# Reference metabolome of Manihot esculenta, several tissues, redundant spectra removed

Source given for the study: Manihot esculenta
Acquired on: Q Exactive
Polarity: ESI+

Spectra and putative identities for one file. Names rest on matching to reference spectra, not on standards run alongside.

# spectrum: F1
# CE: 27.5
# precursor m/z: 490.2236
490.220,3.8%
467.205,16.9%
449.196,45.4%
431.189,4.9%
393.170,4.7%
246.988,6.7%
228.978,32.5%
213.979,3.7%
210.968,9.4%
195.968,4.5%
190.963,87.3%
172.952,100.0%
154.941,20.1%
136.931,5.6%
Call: Unassigned.

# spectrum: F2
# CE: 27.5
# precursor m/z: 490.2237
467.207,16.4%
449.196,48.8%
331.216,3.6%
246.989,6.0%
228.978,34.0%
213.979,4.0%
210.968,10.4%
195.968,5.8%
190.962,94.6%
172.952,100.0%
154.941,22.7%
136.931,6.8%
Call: No annotation.

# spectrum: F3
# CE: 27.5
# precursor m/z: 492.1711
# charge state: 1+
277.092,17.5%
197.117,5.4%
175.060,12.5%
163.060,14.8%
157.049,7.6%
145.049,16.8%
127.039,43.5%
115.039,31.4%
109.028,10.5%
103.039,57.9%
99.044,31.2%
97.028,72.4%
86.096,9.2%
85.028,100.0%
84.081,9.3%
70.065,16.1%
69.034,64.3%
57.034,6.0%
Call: Composition C20H30NO13+; not identified further. Estimated probability 0.97.
Peak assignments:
m/z 57.034 C3H5O+
m/z 69.034 C4H5O+
m/z 85.028 C4H5O2+
m/z 97.028 C5H5O2+
m/z 99.044 C5H7O2+
m/z 103.039 C4H7O3+
m/z 109.028 C6H5O2+
m/z 115.039 C5H7O3+
m/z 127.039 C6H7O3+
m/z 145.049 C6H9O4+
m/z 157.049 C7H9O4+
m/z 163.060 C6H11O5+
m/z 175.060 C7H11O5+
m/z 197.117 C11H17O3+
m/z 277.092 C11H17O8+

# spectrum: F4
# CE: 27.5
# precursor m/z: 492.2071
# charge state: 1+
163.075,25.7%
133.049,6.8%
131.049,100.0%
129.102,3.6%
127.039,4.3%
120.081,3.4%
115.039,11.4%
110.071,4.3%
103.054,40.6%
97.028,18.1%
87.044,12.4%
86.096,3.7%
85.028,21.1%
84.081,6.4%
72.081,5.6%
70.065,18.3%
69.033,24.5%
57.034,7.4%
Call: Composition C21H34NO12+; not identified further. Estimated probability 1.00.
Peak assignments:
m/z 57.034 C3H5O+
m/z 69.033 C4H5O+
m/z 85.028 C4H5O2+
m/z 87.044 C4H7O2+
m/z 97.028 C5H5O2+
m/z 103.054 C8H7+
m/z 115.039 C5H7O3+
m/z 127.039 C6H7O3+
m/z 131.049 C9H7O+
m/z 133.049 C5H9O4+
m/z 163.075 C10H11O2+

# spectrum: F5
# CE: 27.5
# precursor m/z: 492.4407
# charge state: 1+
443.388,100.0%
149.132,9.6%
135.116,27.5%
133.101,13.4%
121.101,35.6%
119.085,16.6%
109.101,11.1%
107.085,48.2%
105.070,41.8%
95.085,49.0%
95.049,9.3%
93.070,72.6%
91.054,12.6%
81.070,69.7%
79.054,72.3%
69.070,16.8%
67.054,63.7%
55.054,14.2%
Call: Tentative composition C31H58NO3+. Class: Fatty Acyls. Estimated probability 0.81.
Peak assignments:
m/z 55.054 C4H7+
m/z 67.054 C5H7+
m/z 69.070 C5H9+
m/z 79.054 C6H7+
m/z 81.070 C6H9+
m/z 91.054 C7H7+
m/z 93.070 C7H9+
m/z 95.049 C6H7O+
m/z 95.085 C7H11+
m/z 105.070 C8H9+
m/z 107.085 C8H11+
m/z 109.101 C8H13+
m/z 119.085 C9H11+
m/z 121.101 C9H13+
m/z 133.101 C10H13+
m/z 135.116 C10H15+
m/z 149.132 C11H17+
m/z 443.388 C30H51O2+ (CH7NO lost)

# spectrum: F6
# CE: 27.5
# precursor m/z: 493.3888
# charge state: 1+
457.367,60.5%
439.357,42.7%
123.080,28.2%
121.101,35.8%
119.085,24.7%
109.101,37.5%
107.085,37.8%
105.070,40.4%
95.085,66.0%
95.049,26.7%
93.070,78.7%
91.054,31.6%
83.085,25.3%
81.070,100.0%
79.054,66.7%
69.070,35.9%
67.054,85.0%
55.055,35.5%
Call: Tentative composition C30H53O5+. Estimated probability 0.69.
Peak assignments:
m/z 55.055 C4H7+
m/z 67.054 C5H7+
m/z 69.070 C5H9+
m/z 79.054 C6H7+
m/z 81.070 C6H9+
m/z 83.085 C6H11+
m/z 91.054 C7H7+
m/z 93.070 C7H9+
m/z 95.049 C6H7O+
m/z 95.085 C7H11+
m/z 105.070 C8H9+
m/z 107.085 C8H11+
m/z 109.101 C8H13+
m/z 119.085 C9H11+
m/z 121.101 C9H13+
m/z 123.080 C8H11O+
m/z 439.357 C30H47O2+ (3 H2O lost)
m/z 457.367 C30H49O3+ (2 H2O lost)

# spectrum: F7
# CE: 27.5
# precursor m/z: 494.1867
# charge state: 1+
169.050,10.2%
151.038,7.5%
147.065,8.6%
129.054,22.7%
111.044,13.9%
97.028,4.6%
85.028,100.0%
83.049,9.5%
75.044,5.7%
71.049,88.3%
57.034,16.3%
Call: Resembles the [M+NH4]+ spectrum of 4-Acetyl-2-methoxyphenyl 6-O-(6-deoxy-alpha-L-mannopyranosyl)-beta-D-glucopyranoside (COc1cc(C(C)=O)ccc1OC1OC(COC2OC(C)C(O)C(O)C2O)C(O)C(O)C1O, m/z 492.2076); the precursor differs by +O -CH2. 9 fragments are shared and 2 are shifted. Ion C20H32NO13+, neutral C20H28O13. Treat the relationship as a lead only.
Peak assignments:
m/z 57.034 C3H5O+
m/z 71.049 C4H7O+
m/z 75.044 C3H7O2+
m/z 83.049 C5H7O+
m/z 85.028 C4H5O2+
m/z 97.028 C5H5O2+
m/z 111.044 C6H7O2+
m/z 151.038 C8H7O3+
m/z 169.050 C8H9O4+

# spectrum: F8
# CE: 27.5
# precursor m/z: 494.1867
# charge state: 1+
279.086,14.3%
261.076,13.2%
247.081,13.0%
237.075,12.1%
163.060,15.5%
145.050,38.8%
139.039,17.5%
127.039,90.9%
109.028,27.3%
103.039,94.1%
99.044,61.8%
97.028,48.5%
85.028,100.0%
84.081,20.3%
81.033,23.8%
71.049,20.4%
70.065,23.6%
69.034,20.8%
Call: Composition C20H32NO13+; not identified further. Estimated probability 0.99.
Peak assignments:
m/z 69.034 C4H5O+
m/z 71.049 C4H7O+
m/z 81.033 C5H5O+
m/z 85.028 C4H5O2+
m/z 97.028 C5H5O2+
m/z 99.044 C5H7O2+
m/z 103.039 C4H7O3+
m/z 109.028 C6H5O2+
m/z 127.039 C6H7O3+
m/z 139.039 C7H7O3+
m/z 145.050 C6H9O4+
m/z 163.060 C6H11O5+
m/z 237.075 C12H13O5+
m/z 247.081 C10H15O7+
m/z 261.076 C14H13O5+

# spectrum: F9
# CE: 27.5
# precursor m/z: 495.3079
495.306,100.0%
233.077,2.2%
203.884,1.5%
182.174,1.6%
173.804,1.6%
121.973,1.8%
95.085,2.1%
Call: Unassigned.

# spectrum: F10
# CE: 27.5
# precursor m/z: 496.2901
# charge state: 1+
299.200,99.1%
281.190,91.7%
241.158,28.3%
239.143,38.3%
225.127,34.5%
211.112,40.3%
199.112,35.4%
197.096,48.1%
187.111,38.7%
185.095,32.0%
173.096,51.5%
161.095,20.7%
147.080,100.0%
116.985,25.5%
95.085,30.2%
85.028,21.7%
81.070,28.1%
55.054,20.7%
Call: Likely formula C26H38O8 ([M+NH4]+, ion C26H42NO8+). Estimated probability 0.98.
Peak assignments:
m/z 55.054 C4H7+
m/z 81.070 C6H9+
m/z 85.028 C4H5O2+
m/z 95.085 C7H11+
m/z 147.080 C10H11O+
m/z 161.095 C11H13O+
m/z 173.096 C12H13O+
m/z 185.095 C13H13O+
m/z 187.111 C13H15O+
m/z 197.096 C14H13O+
m/z 199.112 C14H15O+
m/z 211.112 C15H15O+
m/z 225.127 C16H17O+
m/z 239.143 C17H19O+
m/z 241.158 C17H21O+
m/z 299.200 C20H27O2+

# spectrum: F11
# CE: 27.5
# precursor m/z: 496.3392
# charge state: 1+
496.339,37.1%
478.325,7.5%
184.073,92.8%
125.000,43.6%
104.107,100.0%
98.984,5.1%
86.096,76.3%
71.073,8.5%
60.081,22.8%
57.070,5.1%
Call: Fragments are those of a lysophosphatidylcholine. Mass fits LPC 16:0, C24H50NO7P, as [M+H]+.
Peak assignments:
m/z 57.070 C4H9+
m/z 60.081 C3H10N+
m/z 86.096 C5H12N+
m/z 98.984 H4O4P+
m/z 104.107 C5H14NO+
m/z 125.000 C2H6O4P+
m/z 184.073 C5H15NO4P+
m/z 496.339 C24H51NO7P+ precursor

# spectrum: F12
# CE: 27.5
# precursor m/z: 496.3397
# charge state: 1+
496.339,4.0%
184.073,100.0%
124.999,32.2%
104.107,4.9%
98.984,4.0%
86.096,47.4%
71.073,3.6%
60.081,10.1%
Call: Lipid: LPC 16:0 (C24H50NO7P, [M+H]+). Branching and the place of the chain on the backbone are not determined.
Peak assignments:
m/z 60.081 C3H10N+
m/z 86.096 C5H12N+
m/z 98.984 H4O4P+
m/z 104.107 C5H14NO+
m/z 124.999 C2H6O4P+
m/z 184.073 C5H15NO4P+
m/z 496.339 C24H51NO7P+ precursor

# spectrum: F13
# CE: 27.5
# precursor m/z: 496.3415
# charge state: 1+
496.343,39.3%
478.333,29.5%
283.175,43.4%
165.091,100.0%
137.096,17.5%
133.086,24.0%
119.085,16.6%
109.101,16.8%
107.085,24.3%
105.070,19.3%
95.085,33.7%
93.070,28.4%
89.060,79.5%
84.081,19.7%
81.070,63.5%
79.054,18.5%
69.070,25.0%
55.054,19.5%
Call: Composition C31H46NO4+; not identified further. Estimated probability 0.90.
Peak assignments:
m/z 55.054 C4H7+
m/z 69.070 C5H9+
m/z 79.054 C6H7+
m/z 81.070 C6H9+
m/z 84.081 C5H10N+
m/z 93.070 C7H9+
m/z 95.085 C7H11+
m/z 105.070 C8H9+
m/z 107.085 C8H11+
m/z 109.101 C8H13+
m/z 119.085 C9H11+
m/z 137.096 C9H13O+
m/z 165.091 C10H13O2+
m/z 496.343 C31H46NO4+ precursor

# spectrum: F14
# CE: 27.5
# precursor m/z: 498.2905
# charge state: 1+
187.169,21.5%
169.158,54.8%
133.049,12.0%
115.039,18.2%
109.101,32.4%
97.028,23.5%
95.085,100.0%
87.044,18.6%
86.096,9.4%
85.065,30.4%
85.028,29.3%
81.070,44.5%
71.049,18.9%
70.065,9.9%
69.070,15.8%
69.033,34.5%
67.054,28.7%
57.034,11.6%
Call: Composition C22H44NO11+; not identified further. Estimated probability 0.99.
Peak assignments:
m/z 57.034 C3H5O+
m/z 67.054 C5H7+
m/z 69.033 C4H5O+
m/z 69.070 C5H9+
m/z 71.049 C4H7O+
m/z 81.070 C6H9+
m/z 85.028 C4H5O2+
m/z 85.065 C5H9O+
m/z 87.044 C4H7O2+
m/z 95.085 C7H11+
m/z 97.028 C5H5O2+
m/z 109.101 C8H13+
m/z 115.039 C5H7O3+
m/z 133.049 C5H9O4+
m/z 169.158 C11H21O+
m/z 187.169 C11H23O2+

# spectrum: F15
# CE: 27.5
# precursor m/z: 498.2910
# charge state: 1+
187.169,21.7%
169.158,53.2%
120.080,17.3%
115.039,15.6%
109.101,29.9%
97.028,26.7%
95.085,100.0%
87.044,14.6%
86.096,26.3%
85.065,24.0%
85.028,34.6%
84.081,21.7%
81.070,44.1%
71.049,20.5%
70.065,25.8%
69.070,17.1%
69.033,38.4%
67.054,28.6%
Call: Composition C22H44NO11+; not identified further. Estimated probability 0.99.
Peak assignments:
m/z 67.054 C5H7+
m/z 69.033 C4H5O+
m/z 69.070 C5H9+
m/z 71.049 C4H7O+
m/z 81.070 C6H9+
m/z 85.028 C4H5O2+
m/z 85.065 C5H9O+
m/z 87.044 C4H7O2+
m/z 95.085 C7H11+
m/z 97.028 C5H5O2+
m/z 109.101 C8H13+
m/z 115.039 C5H7O3+
m/z 169.158 C11H21O+
m/z 187.169 C11H23O2+

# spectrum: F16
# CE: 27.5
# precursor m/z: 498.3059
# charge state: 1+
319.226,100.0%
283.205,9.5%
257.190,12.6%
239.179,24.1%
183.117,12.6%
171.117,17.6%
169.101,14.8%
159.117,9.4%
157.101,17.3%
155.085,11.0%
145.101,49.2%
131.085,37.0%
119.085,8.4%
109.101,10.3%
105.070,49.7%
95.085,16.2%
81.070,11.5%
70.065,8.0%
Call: Likely formula C26H40O8 ([M+NH4]+, ion C26H44NO8+). Estimated probability 0.96.
Peak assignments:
m/z 81.070 C6H9+
m/z 95.085 C7H11+
m/z 105.070 C8H9+
m/z 109.101 C8H13+
m/z 119.085 C9H11+
m/z 131.085 C10H11+
m/z 145.101 C11H13+
m/z 155.085 C12H11+
m/z 157.101 C12H13+
m/z 159.117 C12H15+
m/z 169.101 C13H13+
m/z 171.117 C13H15+
m/z 183.117 C14H15+
m/z 239.179 C18H23+
m/z 257.190 C18H25O+
m/z 319.226 C20H31O3+

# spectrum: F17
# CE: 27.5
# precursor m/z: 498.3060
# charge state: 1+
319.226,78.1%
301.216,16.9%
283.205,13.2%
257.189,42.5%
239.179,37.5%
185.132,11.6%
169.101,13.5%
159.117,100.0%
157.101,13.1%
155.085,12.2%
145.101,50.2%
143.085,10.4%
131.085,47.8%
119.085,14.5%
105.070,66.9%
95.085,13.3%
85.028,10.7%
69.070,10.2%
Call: Likely formula C26H40O8 ([M+NH4]+, ion C26H44NO8+). Estimated probability 0.96.
Peak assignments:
m/z 69.070 C5H9+
m/z 85.028 C4H5O2+
m/z 95.085 C7H11+
m/z 105.070 C8H9+
m/z 119.085 C9H11+
m/z 131.085 C10H11+
m/z 143.085 C11H11+
m/z 145.101 C11H13+
m/z 155.085 C12H11+
m/z 157.101 C12H13+
m/z 159.117 C12H15+
m/z 169.101 C13H13+
m/z 185.132 C14H17+
m/z 239.179 C18H23+
m/z 257.189 C18H25O+
m/z 301.216 C20H29O2+
m/z 319.226 C20H31O3+

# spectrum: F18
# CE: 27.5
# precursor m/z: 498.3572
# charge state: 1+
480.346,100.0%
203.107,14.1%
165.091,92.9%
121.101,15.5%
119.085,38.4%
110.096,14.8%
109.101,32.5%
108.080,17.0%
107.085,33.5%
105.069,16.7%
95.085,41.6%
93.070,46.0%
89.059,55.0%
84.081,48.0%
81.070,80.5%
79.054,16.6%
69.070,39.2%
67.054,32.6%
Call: Composition C31H48NO4+; not identified further. Estimated probability 0.95.
Peak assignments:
m/z 67.054 C5H7+
m/z 69.070 C5H9+
m/z 79.054 C6H7+
m/z 81.070 C6H9+
m/z 84.081 C5H10N+
m/z 93.070 C7H9+
m/z 95.085 C7H11+
m/z 105.069 C8H9+
m/z 107.085 C8H11+
m/z 108.080 C7H10N+
m/z 109.101 C8H13+
m/z 110.096 C7H12N+
m/z 119.085 C9H11+
m/z 121.101 C9H13+
m/z 165.091 C10H13O2+
m/z 203.107 C13H15O2+
m/z 480.346 C31H46NO3+ (H2O lost)

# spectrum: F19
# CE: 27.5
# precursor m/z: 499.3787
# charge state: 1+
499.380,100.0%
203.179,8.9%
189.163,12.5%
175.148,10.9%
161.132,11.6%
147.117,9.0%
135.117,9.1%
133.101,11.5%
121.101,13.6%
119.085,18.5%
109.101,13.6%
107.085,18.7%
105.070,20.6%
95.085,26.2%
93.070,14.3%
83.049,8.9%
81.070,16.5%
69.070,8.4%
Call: Composition C32H51O4+; not identified further. Class: Prenol lipids. Estimated probability 1.00.
Peak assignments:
m/z 69.070 C5H9+
m/z 81.070 C6H9+
m/z 83.049 C5H7O+
m/z 93.070 C7H9+
m/z 95.085 C7H11+
m/z 105.070 C8H9+
m/z 107.085 C8H11+
m/z 109.101 C8H13+
m/z 119.085 C9H11+
m/z 121.101 C9H13+
m/z 133.101 C10H13+
m/z 135.117 C10H15+
m/z 147.117 C11H15+
m/z 161.132 C12H17+
m/z 175.148 C13H19+
m/z 189.163 C14H21+
m/z 203.179 C15H23+
m/z 499.380 C32H51O4+ precursor

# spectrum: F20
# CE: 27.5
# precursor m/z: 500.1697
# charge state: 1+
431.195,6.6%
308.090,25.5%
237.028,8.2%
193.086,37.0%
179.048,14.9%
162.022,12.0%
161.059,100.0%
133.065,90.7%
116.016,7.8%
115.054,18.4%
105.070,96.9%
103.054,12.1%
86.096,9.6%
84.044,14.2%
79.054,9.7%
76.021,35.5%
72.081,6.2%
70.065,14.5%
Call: Likely formula C21H29N3O9S ([M+H]+, ion C21H30N3O9S+). Class: Carboxylic acids and derivatives. Estimated probability 0.93.
Candidates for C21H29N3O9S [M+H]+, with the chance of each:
S-sinapylglutathione, COc1cc(C=CCSCC(NC(=O)CCC(N)C(=O)O)C(=O)NCC(=O)O)cc(OC)c1O 0.43
sinapyl-glutathione, COc1cc(C=CCNC(CCC(=O)NC(CS)C(=O)NCC(=O)O)C(=O)O)cc(OC)c1O 0.06
other 0.51
Peak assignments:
m/z 70.065 C4H8N+
m/z 72.081 C4H10N+
m/z 76.021 C2H6NS+
m/z 79.054 C6H7+
m/z 84.044 C4H6NO+
m/z 86.096 C5H12N+
m/z 103.054 C8H7+
m/z 105.070 C8H9+
m/z 115.054 C9H7+
m/z 116.016 C4H6NOS+
m/z 133.065 C9H9O+
m/z 161.059 C10H9O2+
m/z 162.022 C5H8NO3S+
m/z 193.086 C11H13O3+

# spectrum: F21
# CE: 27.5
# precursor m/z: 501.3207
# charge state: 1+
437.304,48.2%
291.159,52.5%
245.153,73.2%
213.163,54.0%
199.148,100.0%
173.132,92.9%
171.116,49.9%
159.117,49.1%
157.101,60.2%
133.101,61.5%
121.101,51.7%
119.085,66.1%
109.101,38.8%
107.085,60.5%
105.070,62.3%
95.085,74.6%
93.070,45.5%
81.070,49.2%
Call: Composition C30H45O6+; not identified further. Estimated probability 1.00.
Peak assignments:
m/z 81.070 C6H9+
m/z 93.070 C7H9+
m/z 95.085 C7H11+
m/z 105.070 C8H9+
m/z 107.085 C8H11+
m/z 109.101 C8H13+
m/z 119.085 C9H11+
m/z 121.101 C9H13+
m/z 133.101 C10H13+
m/z 157.101 C12H13+
m/z 159.117 C12H15+
m/z 171.116 C13H15+
m/z 173.132 C13H17+
m/z 199.148 C15H19+
m/z 213.163 C16H21+
m/z 245.153 C16H21O2+
m/z 291.159 C17H23O4+
m/z 437.304 C29H41O3+ (CH2O2 + H2O lost)

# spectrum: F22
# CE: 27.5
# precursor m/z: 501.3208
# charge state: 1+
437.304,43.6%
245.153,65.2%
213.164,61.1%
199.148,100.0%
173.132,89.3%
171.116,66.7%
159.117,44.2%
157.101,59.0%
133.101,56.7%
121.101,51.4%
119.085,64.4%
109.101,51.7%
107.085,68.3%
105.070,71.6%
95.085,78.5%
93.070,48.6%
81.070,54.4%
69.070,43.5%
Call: Composition C30H45O6+; not identified further. Estimated probability 1.00.
Peak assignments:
m/z 69.070 C5H9+
m/z 81.070 C6H9+
m/z 93.070 C7H9+
m/z 95.085 C7H11+
m/z 105.070 C8H9+
m/z 107.085 C8H11+
m/z 109.101 C8H13+
m/z 119.085 C9H11+
m/z 121.101 C9H13+
m/z 133.101 C10H13+
m/z 157.101 C12H13+
m/z 159.117 C12H15+
m/z 171.116 C13H15+
m/z 173.132 C13H17+
m/z 199.148 C15H19+
m/z 213.164 C16H21+
m/z 245.153 C16H21O2+
m/z 437.304 C29H41O3+ (CH2O2 + H2O lost)

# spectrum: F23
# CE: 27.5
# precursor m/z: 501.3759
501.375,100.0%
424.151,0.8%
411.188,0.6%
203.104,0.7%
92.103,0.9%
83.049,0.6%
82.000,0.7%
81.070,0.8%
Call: Not annotated.

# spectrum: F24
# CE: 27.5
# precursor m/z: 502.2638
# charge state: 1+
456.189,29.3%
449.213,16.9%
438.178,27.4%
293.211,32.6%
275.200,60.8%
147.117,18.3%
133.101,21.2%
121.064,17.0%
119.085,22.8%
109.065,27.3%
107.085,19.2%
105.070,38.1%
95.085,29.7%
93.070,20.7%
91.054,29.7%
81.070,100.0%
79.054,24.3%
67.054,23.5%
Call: Likely formula C24H36O10 ([M+NH4]+, ion C24H40NO10+). Estimated probability 0.92.
Peak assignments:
m/z 67.054 C5H7+
m/z 79.054 C6H7+
m/z 81.070 C6H9+
m/z 91.054 C7H7+
m/z 93.070 C7H9+
m/z 95.085 C7H11+
m/z 105.070 C8H9+
m/z 107.085 C8H11+
m/z 109.065 C7H9O+
m/z 119.085 C9H11+
m/z 121.064 C8H9O+
m/z 133.101 C10H13+
m/z 147.117 C11H15+
m/z 275.200 C18H27O2+
m/z 293.211 C18H29O3+

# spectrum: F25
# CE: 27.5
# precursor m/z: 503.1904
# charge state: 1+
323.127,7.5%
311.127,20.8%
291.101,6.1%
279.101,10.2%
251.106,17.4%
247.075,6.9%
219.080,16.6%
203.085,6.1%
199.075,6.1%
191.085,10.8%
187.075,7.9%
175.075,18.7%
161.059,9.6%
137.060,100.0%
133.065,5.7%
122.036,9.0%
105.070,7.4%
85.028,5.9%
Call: Neutral formula C26H32O11 ([M+H-H2O]+); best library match Dehydrodiconiferyl alcohol 4-O-beta-D-glucopyranoside, SMILES c1c(C=CCO)cc2c(c1OC)OC(c1ccc(OC3OC(CO)C(O)C(O)C3O)c(OC)c1)C2CO. Regioisomers cannot be ruled out by MS2. Class: Phenylpropanoids and polyketides / 2-arylbenzofuran flavonoids.
Peak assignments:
m/z 85.028 C4H5O2+
m/z 105.070 C8H9+
m/z 133.065 C9H9O+
m/z 137.060 C8H9O2+
m/z 161.059 C10H9O2+
m/z 175.075 C11H11O2+
m/z 187.075 C12H11O2+
m/z 191.085 C15H11+
m/z 199.075 C13H11O2+
m/z 203.085 C16H11+
m/z 219.080 C16H11O+
m/z 247.075 C17H11O2+
m/z 251.106 C17H15O2+
m/z 279.101 C18H15O3+
m/z 291.101 C19H15O3+
m/z 311.127 C19H19O4+
m/z 323.127 C20H19O4+

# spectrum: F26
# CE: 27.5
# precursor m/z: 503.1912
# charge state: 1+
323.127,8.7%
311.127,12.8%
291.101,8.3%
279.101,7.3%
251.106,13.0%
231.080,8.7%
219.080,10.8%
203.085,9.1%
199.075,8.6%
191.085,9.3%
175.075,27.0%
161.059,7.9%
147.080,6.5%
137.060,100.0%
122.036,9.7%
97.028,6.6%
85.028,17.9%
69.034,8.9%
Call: Composition C26H31O10+; not identified further. Class: 2-arylbenzofuran flavonoids. Estimated probability 1.00.
Peak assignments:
m/z 69.034 C4H5O+
m/z 85.028 C4H5O2+
m/z 97.028 C5H5O2+
m/z 137.060 C8H9O2+
m/z 147.080 C10H11O+
m/z 161.059 C10H9O2+
m/z 175.075 C11H11O2+
m/z 191.085 C15H11+
m/z 199.075 C13H11O2+
m/z 203.085 C16H11+
m/z 219.080 C16H11O+
m/z 231.080 C17H11O+
m/z 251.106 C17H15O2+
m/z 279.101 C18H15O3+
m/z 291.101 C19H15O3+
m/z 311.127 C19H19O4+
m/z 323.127 C20H19O4+

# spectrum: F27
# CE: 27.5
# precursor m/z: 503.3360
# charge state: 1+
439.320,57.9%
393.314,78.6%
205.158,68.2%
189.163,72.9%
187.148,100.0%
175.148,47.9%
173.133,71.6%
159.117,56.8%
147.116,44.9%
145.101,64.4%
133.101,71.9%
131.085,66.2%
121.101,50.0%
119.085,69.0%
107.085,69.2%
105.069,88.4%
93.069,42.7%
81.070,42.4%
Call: Likely formula C30H46O6 ([M+H]+, ion C30H47O6+). Estimated probability 0.83.
Peak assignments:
m/z 81.070 C6H9+
m/z 93.069 C7H9+
m/z 105.069 C8H9+
m/z 107.085 C8H11+
m/z 119.085 C9H11+
m/z 121.101 C9H13+
m/z 131.085 C10H11+
m/z 133.101 C10H13+
m/z 145.101 C11H13+
m/z 147.116 C11H15+
m/z 159.117 C12H15+
m/z 173.133 C13H17+
m/z 175.148 C13H19+
m/z 187.148 C14H19+
m/z 189.163 C14H21+
m/z 205.158 C14H21O+
m/z 393.314 C28H41O+
m/z 439.320 C29H43O3+ (CH2O2 + H2O lost)

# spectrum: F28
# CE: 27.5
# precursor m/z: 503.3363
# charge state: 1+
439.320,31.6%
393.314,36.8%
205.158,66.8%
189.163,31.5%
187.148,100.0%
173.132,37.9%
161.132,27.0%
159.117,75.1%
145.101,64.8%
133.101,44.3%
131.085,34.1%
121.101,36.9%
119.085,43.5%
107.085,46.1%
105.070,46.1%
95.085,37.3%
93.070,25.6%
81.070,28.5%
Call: Likely formula C30H46O6 ([M+H]+, ion C30H47O6+). Estimated probability 0.76.
Candidates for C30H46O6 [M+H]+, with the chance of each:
Medicagenic acid, CC1(C)CCC2(C(=O)O)CCC3(C)C(=CCC4C5(C)CC(O)C(O)C(C)(C(=O)O)C5CCC43C)C2C1 0.08
ilexgeninA, CC1CCC2(C(=O)O)CCC3(C)C(=CCC4C5(C)CCC(O)C(C)(C(=O)O)C5CCC43C)C2C1(C)O 0.04
16-Hydroxygypsogenic acid, CC1(C)CCC2(C(=O)O)C(O)CC3(C)C(=CCC4C5(C)CCC(O)C(C)(C(=O)O)C5CCC43C)C2C1 0.04
other 0.84
Peak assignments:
m/z 81.070 C6H9+
m/z 93.070 C7H9+
m/z 95.085 C7H11+
m/z 105.070 C8H9+
m/z 107.085 C8H11+
m/z 119.085 C9H11+
m/z 121.101 C9H13+
m/z 131.085 C10H11+
m/z 133.101 C10H13+
m/z 145.101 C11H13+
m/z 159.117 C12H15+
m/z 161.132 C12H17+
m/z 173.132 C13H17+
m/z 187.148 C14H19+
m/z 189.163 C14H21+
m/z 205.158 C14H21O+
m/z 393.314 C28H41O+
m/z 439.320 C29H43O3+ (CH2O2 + H2O lost)

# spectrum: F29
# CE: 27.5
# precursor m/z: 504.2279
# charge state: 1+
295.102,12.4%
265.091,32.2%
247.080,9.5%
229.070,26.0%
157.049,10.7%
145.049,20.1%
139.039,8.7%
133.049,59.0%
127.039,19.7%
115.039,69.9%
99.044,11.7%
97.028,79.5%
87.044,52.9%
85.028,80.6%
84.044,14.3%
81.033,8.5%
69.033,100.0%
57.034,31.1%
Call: Likely formula C19H34O14 ([M+NH4]+, ion C19H38NO14+). Class: Organooxygen compounds. Estimated probability 0.99.
Peak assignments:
m/z 57.034 C3H5O+
m/z 69.033 C4H5O+
m/z 81.033 C5H5O+
m/z 85.028 C4H5O2+
m/z 87.044 C4H7O2+
m/z 97.028 C5H5O2+
m/z 99.044 C5H7O2+
m/z 115.039 C5H7O3+
m/z 127.039 C6H7O3+
m/z 133.049 C5H9O4+
m/z 139.039 C7H7O3+
m/z 145.049 C6H9O4+
m/z 157.049 C7H9O4+
m/z 229.070 C10H13O6+
m/z 265.091 C10H17O8+
m/z 295.102 C11H19O9+
